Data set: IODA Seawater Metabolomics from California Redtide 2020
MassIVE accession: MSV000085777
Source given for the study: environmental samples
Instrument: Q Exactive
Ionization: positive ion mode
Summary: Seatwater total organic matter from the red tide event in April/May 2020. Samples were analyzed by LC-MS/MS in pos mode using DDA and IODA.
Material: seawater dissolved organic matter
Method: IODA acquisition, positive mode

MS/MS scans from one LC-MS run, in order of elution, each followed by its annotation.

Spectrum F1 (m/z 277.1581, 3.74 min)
277.1566: 9 precursor | 229.1544: 1 C11H21N2O3+ loss of CH4S | 217.1366: 3 | 180.1017: 2 | 169.1334: 5 C9H17N2O+ loss of C3H8O2S | 164.0738: 82 C6H14NO2S+ loss of C6H11NO | 147.0473: 24 C6H11O2S+ loss of C6H14N2O | 144.0655: 2 C6H10NO3+ loss of C6H15NS | 136.0757: 1 C8H10NO+ loss of C4H15NO2S | 120.0809: 4 C8H10N+ loss of C4H15NO3S | 116.0707: 3 C5H10NO2+ loss of C7H15NOS | 104.0531: 23 C4H10NS+ loss of C8H15NO3 | 86.0969: 100 C5H12N+ loss of C7H13NO3S | 84.0813: 1 C5H10N+ loss of C7H15NO3S
ID: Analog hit: Leu-met | CSCCC(NC(=O)C(N)CC(C)C)C(=O)O | [M+H]+ | delta +14.0157 | +CH2. Formula C12H24N2O3S, [M+H]+. Reads as one more CH2 (methylated form or homolog). The formula is firmer than the structure.

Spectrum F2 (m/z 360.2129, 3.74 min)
261.1265: 43 | 229.1546: 9 C11H21N2O3+ loss of C5H9NO3 | 201.1423: 9 | 201.1232: 18 C9H17N2O3+ loss of C7H13NO3 | 199.1804: 15 C11H23N2O+ loss of C5H7NO5 | 197.1283: 13 C10H17N2O2+ loss of C6H13NO4 | 176.0916: 95 C7H14NO4+ loss of C9H16N2O2 | 169.1334: 20 C9H17N2O+ loss of C7H13NO5 | 164.0739: 15 | 158.0811: 11 C7H12NO3+ | 157.1335: 45 C8H17N2O+ | 155.1178: 10 C8H15N2O+ | 144.0655: 49 C6H10NO3+ | 134.0812: 8 C5H12NO3+ | 130.0863: 33 C6H12NO2+ | 116.0708: 37 C5H10NO2+ | 86.0969: 100 C5H12N+ | 84.0449: 24 C4H6NO+
ID: Likely formula C16H29N3O6 ([M+H]+, ion C16H30N3O6+).

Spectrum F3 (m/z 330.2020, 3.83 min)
227.1750: 11 C12H23N2O2+ loss of C3H5NO3 | 217.1544: 6 C10H21N2O3+ loss of C5H7NO2 | 201.1231: 3 | 199.1803: 41 C11H23N2O+ loss of C4H5NO4 | 173.1283: 29 C8H17N2O2+ loss of C7H11NO3 | 130.0862: 92 C6H12NO2+ | 129.1022: 3 | 128.1070: 2 | 120.0808: 1 | 116.0707: 2 | 104.0709: 3 | 102.0552: 1 | 87.0557: 3 | 86.0969: 100 C5H12N+ | 84.0813: 3 | 84.0449: 2
ID: Likely formula C15H27N3O5 ([M+H]+, ion C15H28N3O5+).

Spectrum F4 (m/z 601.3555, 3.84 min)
356.2174: 75 | 246.1445: 22 C10H20N3O4+ | 243.1335: 24 C11H19N2O4+ | 229.1182: 11 C10H17N2O4+ | 225.1230: 16 C11H17N2O3+ | 215.1387: 44 C10H19N2O3+ | 213.1594: 68 C11H21N2O2+ | 201.1231: 12 C9H17N2O3+ | 197.1282: 33 C10H17N2O2+ | 185.1646: 80 C10H21N2O+ | 183.1127: 15 C9H15N2O2+ | 169.0969: 12 C8H13N2O2+ | 147.0762: 72 C5H11N2O3+ | 129.1022: 11 C6H13N2O+ | 116.0707: 100 C5H10NO2+ | 102.0552: 16 C4H8NO2+ | 86.0969: 90 C5H12N+ | 84.0449: 23 C4H6NO+
ID: Likely formula C27H48N6O9 ([M+H]+, ion C27H49N6O9+).

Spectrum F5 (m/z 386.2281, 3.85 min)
386.2304: 15 precursor | 289.1753: 10 C13H25N2O5+ loss of C5H7NO | 273.1440: 83 C12H21N2O5+ loss of C6H11NO | 257.1491: 8 C12H21N2O4+ loss of C6H11NO2 | 229.1544: 25 C11H21N2O3+ loss of C7H11NO3 | 211.1438: 36 C11H19N2O2+ loss of C7H13NO4 | 197.1283: 10 C10H17N2O2+ loss of C8H15NO4 | 183.1490: 100 C10H19N2O+ | 176.0916: 100 C7H14NO4+ | 158.0810: 8 C7H12NO3+ | 144.0654: 37 C6H10NO3+ | 130.0862: 77 C6H12NO2+ | 129.1022: 16 C6H13N2O+ | 120.0808: 8 C8H10N+ | 116.0707: 42 C5H10NO2+ | 86.0969: 87 C5H12N+ | 84.0813: 18 C5H10N+ | 84.0449: 27 C4H6NO+
ID: Likely formula C18H31N3O6 ([M+H]+, ion C18H32N3O6+).

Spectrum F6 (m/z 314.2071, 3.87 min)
185.1283: 4 | 157.1334: 21 C8H17N2O+ loss of C7H11NO3 | 130.0862: 100 C6H12NO2+ loss of C9H16N2O2 | 86.0969: 22 C5H12N+
ID: Likely formula C15H27N3O4 ([M+H]+, ion C15H28N3O4+).

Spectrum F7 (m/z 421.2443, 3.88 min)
308.1599: 3 | 274.1758: 4 | 261.1595: 25 C15H21N2O2+ loss of C6H12N2O3 | 233.1646: 60 C14H21N2O+ loss of C7H12N2O4 | 219.1126: 9 C12H15N2O2+ | 191.1177: 10 C11H15N2O+ | 187.1076: 7 C8H15N2O3+ | 161.0919: 69 C6H13N2O3+ | 144.0654: 51 C6H10NO3+ | 143.1178: 4 | 130.0863: 3 | 129.1023: 7 C6H13N2O+ | 120.0809: 100 C8H10N+ | 116.0708: 5 C5H10NO2+ | 101.0712: 3 | 86.0969: 87 C5H12N+ | 84.0813: 5 C5H10N+ | 84.0449: 14 C4H6NO+
ID: Likely formula C21H32N4O5 ([M+H]+, ion C21H33N4O5+).

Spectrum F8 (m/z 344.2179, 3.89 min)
344.2207: 4 precursor | 247.1650: 6 C11H23N2O4+ loss of C5H7NO | 227.1751: 3 | 215.1389: 6 C10H19N2O3+ loss of C6H11NO2 | 199.1803: 8 C11H23N2O+ loss of C5H7NO4 | 199.1076: 9 C9H15N2O3+ loss of C7H15NO2 | 187.1440: 36 C9H19N2O2+ loss of C7H11NO3 | 171.1126: 11 C8H15N2O2+ loss of C8H15NO3 | 146.1174: 7 C7H16NO2+ loss of C9H14N2O3 | 143.1178: 4 | 130.0863: 100 C6H12NO2+ | 129.1023: 5 C6H13N2O+ | 120.0809: 3 | 116.0708: 4 | 101.0713: 6 C4H9N2O+ | 86.0969: 44 C5H12N+ | 84.0813: 5 C5H10N+ | 84.0449: 5 C4H6NO+
ID: Likely formula C16H29N3O5 ([M+H]+, ion C16H30N3O5+). Likely class: Carboxylic acids and derivatives.

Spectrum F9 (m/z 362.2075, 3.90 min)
362.2041: 17 precursor | 263.1389: 100 C14H19N2O3+ loss of C5H9NO | 245.1308: 8 | 217.1362: 28 | 215.1389: 26 C10H19N2O3+ loss of C9H9NO | 203.1210: 24 | 197.1283: 26 C10H17N2O2+ loss of C9H11NO2 | 172.1155: 9 | 169.1334: 51 C9H17N2O+ loss of C10H11NO3 | 166.0861: 6 C9H12NO2+ loss of C10H16N2O2 | 155.1177: 33 C8H15N2O+ | 143.1178: 16 C7H15N2O+ | 129.1023: 11 C6H13N2O+ | 120.0809: 33 C8H10N+ | 116.0708: 13 C5H10NO2+ | 104.0532: 20 | 86.0969: 34 C5H12N+ | 84.0813: 10 C5H10N+
ID: Likely formula C19H27N3O4 ([M+H]+, ion C19H28N3O4+).
Candidates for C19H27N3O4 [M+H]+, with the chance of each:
  Val-Pro-Phe, CC(C)C(N)C(=O)N1CCCC1C(=O)NC(Cc1ccccc1)C(=O)O, p=0.49
  Val-Phe-Pro, CC(C)C(N)C(=O)NC(Cc1ccccc1)C(=O)N1CCCC1C(=O)O, p=0.04
  Phe-Pro-Val, CC(C)C(NC(=O)C1CCCN1C(=O)C(N)Cc1ccccc1)C(=O)O, p=0.04
  none of these, p=0.43

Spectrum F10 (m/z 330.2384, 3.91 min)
227.1752: 14 C12H23N2O2+ loss of C4H9NO2 | 217.1545: 9 C10H21N2O3+ loss of C6H11NO | 199.1804: 43 C11H23N2O+ loss of C5H9NO3 | 173.1283: 2 | 144.1017: 1 | 130.0863: 6 C6H12NO2+ | 129.1023: 3 | 116.0708: 2 | 104.0709: 4 | 86.0969: 100 C5H12N+ | 84.0813: 3 | 84.0450: 2
ID: Likely formula C16H31N3O4 ([M+H]+, ion C16H32N3O4+).

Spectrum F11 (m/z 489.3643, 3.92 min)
277.1388: 5 C11H21N2O6+ | 245.1857: 74 C12H25N2O3+ | 243.1329: 4 | 229.1544: 6 C11H21N2O3+ | 229.1180: 6 C10H17N2O4+ | 215.1388: 8 C10H19N2O3+ | 213.1596: 4 C11H21N2O2+ | 201.1232: 5 C9H17N2O3+ | 197.1283: 4 C10H17N2O2+ | 185.1647: 9 C10H21N2O+ | 183.1127: 4 C9H15N2O2+ | 176.0916: 12 C7H14NO4+ | 146.1174: 100 C7H16NO2+ | 144.0655: 6 C6H10NO3+ | 116.0708: 14 C5H10NO2+ | 102.0553: 4 C4H8NO2+ | 86.0969: 54 C5H12N+ | 84.0449: 8 C4H6NO+
ID: Composition C24H49N4O6+; not identified further. Likely class: Carboxylic acids and derivatives.

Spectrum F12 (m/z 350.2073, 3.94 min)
261.1592: 1 | 251.1383: 1 | 247.1438: 10 C14H19N2O2+ loss of C4H9NO2 | 237.1229: 2 | 233.1645: 7 C14H21N2O+ loss of C4H7NO3 | 219.1489: 47 C13H19N2O+ loss of C5H9NO3 | 203.1388: 3 | 129.1022: 3 | 120.0809: 100 C8H10N+ | 116.0707: 1 | 104.0709: 4 C4H10NO2+ | 103.0543: 1 | 86.0969: 18 C5H12N+ | 84.0812: 3 | 84.0448: 1
ID: Likely formula C18H27N3O4 ([M+H]+, ion C18H28N3O4+).
Candidates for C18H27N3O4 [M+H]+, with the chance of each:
  Leu-Phe-Ala, CC(C)CC(N)C(=O)NC(Cc1ccccc1)C(=O)NC(C)C(=O)O, p=0.06
  Phe-Leu-Ala, CC(C)CC(NC(=O)C(N)Cc1ccccc1)C(=O)NC(C)C(=O)O, p=0.04
  none of these, p=0.90

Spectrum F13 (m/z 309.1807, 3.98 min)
309.1805: 8 precursor | 249.1595: 4 C14H21N2O2+ loss of C2H4O2 | 196.0967: 99 C10H14NO3+ loss of C6H11NO | 180.1017: 3 | 179.0701: 56 C10H11O3+ loss of C6H14N2O | 147.0439: 6 C9H7O2+ loss of C7H18N2O2 | 137.0596: 16 C8H9O2+ loss of C8H16N2O2 | 136.0757: 49 C8H10NO+ loss of C8H15NO3 | 129.1023: 2 C6H13N2O+ loss of C10H12O3 | 120.0809: 7 C8H10N+ loss of C8H15NO4 | 119.0493: 6 C8H7O+ loss of C8H18N2O3 | 102.0552: 1 | 91.0546: 2 C7H7+ | 86.0969: 100 C5H12N+ | 84.0813: 2 C5H10N+ | 84.0450: 2
ID: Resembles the [M+H]+ spectrum of Ile-Tyr (CCC(C)C(N)C(=O)NC(Cc1ccc(O)cc1)C(=O)O, m/z 295.1652); the precursor differs by +CH2. Ion C16H25N2O4+, neutral C16H24N2O4. Most simply one more CH2 (methylated form or homolog), position undetermined. The formula is firmer than the structure.

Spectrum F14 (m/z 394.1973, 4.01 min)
291.1336: 19 C15H19N2O4+ loss of C4H9NO2 | 263.1387: 79 C14H19N2O3+ loss of C5H9NO3 | 235.1439: 9 C13H19N2O2+ loss of C6H9NO4 | 231.1128: 10 C13H15N2O2+ loss of C6H13NO4 | 229.1181: 26 C10H17N2O4+ loss of C9H11NO2 | 218.1174: 10 C13H16NO2+ loss of C6H12N2O4 | 196.0967: 7 C10H14NO3+ loss of C9H14N2O3 | 186.0912: 76 C12H12NO+ | 176.0917: 11 C7H14NO4+ | 171.1490: 9 C9H19N2O+ | 136.0756: 21 C8H10NO+ | 129.1022: 8 C6H13N2O+ | 120.0809: 100 C8H10N+ | 116.0708: 50 C5H10NO2+ | 104.0709: 10 C4H10NO2+ | 86.0969: 26 C5H12N+ | 84.0813: 10 C5H10N+ | 84.0449: 20 C4H6NO+
ID: Likely formula C19H27N3O6 ([M+H]+, ion C19H28N3O6+).

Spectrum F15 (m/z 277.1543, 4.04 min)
277.1546: 11 precursor | 231.1126: 1 | 169.1333: 1 | 166.0860: 2 | 164.0738: 13 | 147.0473: 4 | 130.0863: 100 C6H12NO2+ loss of C9H9NO | 120.0809: 44 C8H10N+ loss of C7H11NO3 | 104.0532: 4 | 103.0544: 1 | 86.0969: 11 C5H12N+ loss of C10H9NO3 | 84.0449: 1
ID: Likely formula C15H20N2O3 ([M+H]+, ion C15H21N2O3+). Likely class: Carboxylic acids and derivatives.
Candidates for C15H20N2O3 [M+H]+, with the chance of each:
  COC(=O)C1CCCN1C(=O)C(N)Cc1ccccc1 (in silico), p=0.14
  none of these, p=0.86

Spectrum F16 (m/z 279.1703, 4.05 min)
279.1703: 8 precursor | 233.1649: 2 | 170.0599: 1 | 166.0862: 13 C9H12NO2+ loss of C6H11NO | 132.1021: 2 | 132.0914: 3 | 131.0899: 3 | 130.0863: 4 | 129.1024: 1 | 121.0843: 1 | 120.0810: 89 C8H10N+ loss of C7H13NO3 | 116.0709: 1 | 103.0546: 2 C8H7+ loss of C7H16N2O3 | 86.0970: 100 C5H12N+ loss of C10H11NO3 | 84.0813: 1 C5H10N+ loss of C10H13NO3 | 84.0450: 2
ID: [M+H]+ of H-Leu-Phe-OH (C15H22N2O3); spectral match. CC(C)CC(N)C(=O)NC(Cc1ccccc1)C(=O)O Isomers are not excluded. Class: Organic acids and derivatives / Carboxylic acids and derivatives.

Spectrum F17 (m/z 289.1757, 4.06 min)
271.1648: 100 C13H23N2O4+ loss of H2O | 257.1492: 15 C12H21N2O4+ loss of CH4O | 239.1386: 4 C12H19N2O3+ loss of CH6O2 | 229.1542: 2 | 225.1231: 6 C11H17N2O3+ loss of C2H8O2 | 211.1438: 78 C11H19N2O2+ loss of C2H6O3 | 197.1283: 41 C10H17N2O2+ loss of C3H8O3 | 146.1174: 32 C7H16NO2+ loss of C6H9NO3 | 141.0657: 4 | 129.0658: 4 | 120.0809: 2 | 116.0707: 17 C5H10NO2+ loss of C8H15NO3 | 98.0604: 73 C5H8NO+ loss of C8H17NO4 | 86.0969: 41 C5H12N+ | 84.0449: 30 C4H6NO+
ID: Likely formula C13H24N2O5 ([M+H]+, ion C13H25N2O5+). Likely class: Carboxylic acids and derivatives.
Candidates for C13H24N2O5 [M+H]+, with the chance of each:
  COC(=O)CCC(N)C(=O)NC(CC(C)C)C(=O)OC (in silico), p=0.13
  none of these, p=0.87

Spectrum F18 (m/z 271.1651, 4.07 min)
271.1652: 46 precursor | 239.1389: 2 | 211.1441: 73 C11H19N2O2+ loss of C2H4O2 | 146.1175: 2 | 130.0863: 1 | 129.1023: 1 | 126.0549: 1 | 120.0810: 1 | 110.0716: 1 | 98.0605: 100 C5H8NO+ loss of C8H15NO3 | 86.0970: 10 C5H12N+ loss of C8H11NO4 | 84.0813: 1 | 84.0450: 1
ID: Ion formula probably C13H23N2O4+. Likely class: Carboxylic acids and derivatives. Co-elutes with F17, which gives this ion as a fragment: possibly formed in the source.

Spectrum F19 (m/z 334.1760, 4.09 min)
334.1715: 5 | 317.1495: 3 | 277.1544: 11 C15H21N2O3+ loss of C2H3NO | 235.1073: 7 C12H15N2O3+ loss of C5H9NO | 180.1017: 10 C10H14NO2+ loss of C7H10N2O2 | 175.0864: 5 C10H11N2O+ loss of C7H13NO3 | 164.0738: 22 | 155.0813: 44 C7H11N2O2+ loss of C10H13NO2 | 147.0473: 10 | 143.1178: 21 C7H15N2O+ loss of C10H9NO3 | 136.0756: 3 | 128.0706: 3 | 127.0866: 100 C6H11N2O+ | 120.0809: 15 C8H10N+ | 116.0708: 3 | 104.0531: 11 | 86.0969: 15 C5H12N+ | 75.0559: 3
ID: Ion formula probably C17H24N3O4+.
Candidates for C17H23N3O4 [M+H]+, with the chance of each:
  COC(=O)C(Cc1ccccc1)NC(=O)C1CCCN1C(=O)CN (in silico), p=0.12
  none of these, p=0.88

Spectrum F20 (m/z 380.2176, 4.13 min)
267.1337: 11 C13H19N2O4+ loss of C6H11NO | 221.1283: 15 C12H17N2O2+ loss of C7H13NO3 | 215.1388: 12 C10H19N2O3+ loss of C9H11NO2 | 196.0967: 67 C10H14NO3+ loss of C9H16N2O2 | 187.1440: 37 C9H19N2O2+ loss of C10H11NO3 | 185.1284: 11 C9H17N2O2+ loss of C10H13NO3 | 179.0701: 35 C10H11O3+ | 157.1335: 28 C8H17N2O+ | 137.0596: 11 C8H9O2+ | 136.0756: 35 C8H10NO+ | 129.1023: 10 C6H13N2O+ | 120.0809: 23 C8H10N+ | 118.0864: 7 C5H12NO2+ | 116.0708: 9 C5H10NO2+ | 101.0713: 8 C4H9N2O+ | 86.0969: 100 C5H12N+ | 84.0813: 18 C5H10N+ | 84.0449: 10 C4H6NO+
ID: Likely formula C19H29N3O5 ([M+H]+, ion C19H30N3O5+). Likely class: Polypeptides.

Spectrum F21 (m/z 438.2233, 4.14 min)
321.1443: 16 C16H21N2O5+ loss of C5H11NO2 | 249.1595: 50 C14H21N2O2+ loss of C7H11NO5 | 243.1336: 35 C11H19N2O4+ loss of C10H13NO3 | 215.1389: 99 C10H19N2O3+ | 197.1285: 16 C10H17N2O2+ | 196.0967: 38 C10H14NO3+ | 183.1127: 30 C9H15N2O2+ | 179.0702: 23 C10H11O3+ | 170.1174: 16 C9H16NO2+ | 162.0759: 24 C6H12NO4+ | 136.0756: 100 C8H10NO+ | 129.1023: 11 C6H13N2O+ | 120.0809: 14 C8H10N+ | 116.0708: 57 C5H10NO2+ | 102.0553: 19 C4H8NO2+ | 86.0969: 65 C5H12N+ | 84.0813: 11 C5H10N+ | 84.0449: 22 C4H6NO+
ID: Likely formula C21H31N3O7 ([M+H]+, ion C21H32N3O7+). Likely class: Polypeptides.

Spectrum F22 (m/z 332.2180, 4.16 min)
245.1856: 1 | 233.1492: 1 | 187.1075: 19 C8H15N2O3+ loss of C7H15NO2 | 173.1283: 3 | 159.1126: 100 C7H15N2O2+ loss of C8H15NO3 | 146.1174: 49 C7H16NO2+ loss of C8H14N2O3 | 120.0809: 1 | 114.0915: 11 C6H12NO+ | 87.0557: 9 C3H7N2O+ | 86.0969: 35 C5H12N+
ID: Likely formula C15H29N3O5 ([M+H]+, ion C15H30N3O5+).

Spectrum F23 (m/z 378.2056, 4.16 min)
360.1546: 6 | 215.1390: 15 C10H19N2O3+ loss of C6H13NO2S | 187.1440: 100 C9H19N2O2+ loss of C7H13NO3S | 171.1126: 4 C8H15N2O2+ | 164.0739: 40 C6H14NO2S+ | 147.0474: 13 C6H11O2S+ | 144.0655: 4 | 143.1179: 7 C7H15N2O+ | 142.1227: 8 C8H16NO+ | 129.1023: 6 C6H13N2O+ | 120.0810: 7 C8H10N+ | 116.0708: 7 C5H10NO2+ | 104.0532: 14 C4H10NS+ | 101.0713: 15 C4H9N2O+ | 98.0605: 5 C5H8NO+ | 86.0970: 36 C5H12N+ | 84.0813: 6 C5H10N+ | 84.0450: 8 C4H6NO+
ID: Likely formula C16H31N3O5S ([M+H]+, ion C16H32N3O5S+).

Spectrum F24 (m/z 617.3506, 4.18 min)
387.1873: 15 C16H27N4O7+ | 316.1501: 27 C13H22N3O6+ | 300.1554: 10 C13H22N3O5+ | 215.1388: 15 C10H19N2O3+ | 215.1033: 10 | 201.1233: 35 C9H17N2O3+ | 187.0714: 15 C7H11N2O4+ | 176.0918: 11 C7H14NO4+ | 173.1284: 61 C8H17N2O2+ | 159.0765: 10 C6H11N2O3+ | 157.1335: 11 C8H17N2O+ | 129.1024: 17 C6H13N2O+ | 116.0709: 32 C5H10NO2+ | 102.0554: 12 C4H8NO2+ | 101.0714: 11 C4H9N2O+ | 86.0970: 100 C5H12N+ | 84.0813: 11 C5H10N+ | 84.0449: 19 C4H6NO+
ID: Likely formula C27H48N6O10 ([M+H]+, ion C27H49N6O10+). Likely class: Carboxylic acids and derivatives.

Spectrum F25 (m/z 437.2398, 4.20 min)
267.1337: 39 C13H19N2O4+ loss of C8H14N2O2 | 242.1497: 13 C11H20N3O3+ loss of C10H13NO3 | 215.1389: 12 C10H19N2O3+ | 207.1128: 15 C11H15N2O2+ | 197.1284: 15 C10H17N2O2+ | 196.1443: 13 C10H18N3O+ | 196.0968: 100 C10H14NO3+ | 179.0702: 40 C10H11O3+ | 171.1127: 41 C8H15N2O2+ | 143.1179: 80 C7H15N2O+ | 136.0757: 44 C8H10NO+ | 129.1024: 19 C6H13N2O+ | 120.0810: 30 C8H10N+ | 116.0708: 20 C5H10NO2+ | 102.0553: 17 C4H8NO2+ | 86.0969: 74 C5H12N+ | 84.0813: 15 C5H10N+ | 84.0449: 21 C4H6NO+
ID: Likely formula C21H32N4O6 ([M+H]+, ion C21H33N4O6+). Likely class: Polypeptides.

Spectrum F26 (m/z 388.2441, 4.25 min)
275.1598: 4 C12H23N2O5+ loss of C6H11NO | 257.1489: 4 | 239.1387: 4 C12H19N2O3+ loss of C6H15NO3 | 229.1545: 13 C11H21N2O3+ loss of C7H13NO3 | 227.1752: 10 C12H23N2O2+ loss of C6H11NO4 | 211.1439: 13 C11H19N2O2+ loss of C7H15NO4 | 199.1804: 39 C11H23N2O+ loss of C7H11NO5 | 197.1283: 4 C10H17N2O2+ loss of C8H17NO4 | 185.1647: 12 C10H21N2O+ | 184.1331: 3 | 176.0916: 27 C7H14NO4+ | 162.0759: 21 C6H12NO4+ | 144.0654: 11 C6H10NO3+ | 132.1019: 3 | 116.0708: 11 C5H10NO2+ | 102.0553: 11 C4H8NO2+ | 86.0969: 100 C5H12N+ | 84.0449: 7 C4H6NO+
ID: Likely formula C18H33N3O6 ([M+H]+, ion C18H34N3O6+).

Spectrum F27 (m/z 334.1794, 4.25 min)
235.1076: 3 | 175.0864: 2 | 171.1126: 9 C8H15N2O2+ loss of C6H13NO2S | 164.0738: 100 C6H14NO2S+ loss of C8H14N2O2 | 155.0816: 1 | 147.0473: 43 C6H11O2S+ loss of C8H17N3O2 | 143.1179: 79 C7H15N2O+ loss of C7H13NO3S | 129.1023: 1 | 127.0867: 3 | 120.0809: 2 | 116.0708: 7 C5H10NO2+ | 110.0715: 1 | 104.0531: 50 C4H10NS+ | 88.0397: 1 | 87.0268: 2 | 86.0969: 53 C5H12N+ | 84.0813: 1 | 84.0449: 2
ID: Likely formula C14H27N3O4S ([M+H]+, ion C14H28N3O4S+).

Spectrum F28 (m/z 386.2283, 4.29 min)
257.1493: 4 | 239.1387: 6 C12H19N2O3+ loss of C6H13NO3 | 229.1545: 31 C11H21N2O3+ loss of C7H11NO3 | 211.1439: 16 C11H19N2O2+ loss of C7H13NO4 | 197.1284: 7 C10H17N2O2+ loss of C8H15NO4 | 184.1331: 9 C10H18NO2+ | 144.0654: 3 | 143.1177: 2 | 130.0863: 100 C6H12NO2+ | 129.1023: 4 | 129.0659: 6 C5H9N2O2+ | 120.0809: 3 | 116.0708: 10 C5H10NO2+ | 102.0553: 2 | 98.0604: 3 | 86.0969: 20 C5H12N+ | 84.0813: 4 | 84.0449: 9 C4H6NO+
ID: Likely formula C18H31N3O6 ([M+H]+, ion C18H32N3O6+).

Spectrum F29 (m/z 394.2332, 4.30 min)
376.2227: 8 C20H30N3O4+ loss of H2O | 291.1335: 5 C15H19N2O4+ loss of C5H13NO | 261.1595: 9 C15H21N2O2+ loss of C5H11NO3 | 233.1647: 46 C14H21N2O+ loss of C6H11NO4 | 229.1547: 13 C11H21N2O3+ loss of C9H11NO2 | 201.1425: 5 | 201.1233: 5 C9H17N2O3+ loss of C11H15NO2 | 200.1393: 6 C9H18N3O2+ loss of C11H14O3 | 176.0917: 8 C7H14NO4+ | 144.0654: 13 C6H10NO3+ | 136.0756: 5 C8H10NO+ | 134.0811: 26 C5H12NO3+ | 129.1023: 6 C6H13N2O+ | 120.0809: 100 C8H10N+ | 116.0708: 17 C5H10NO2+ | 86.0969: 68 C5H12N+ | 84.0813: 7 C5H10N+ | 84.0449: 8 C4H6NO+
ID: Likely formula C20H31N3O5 ([M+H]+, ion C20H32N3O5+).
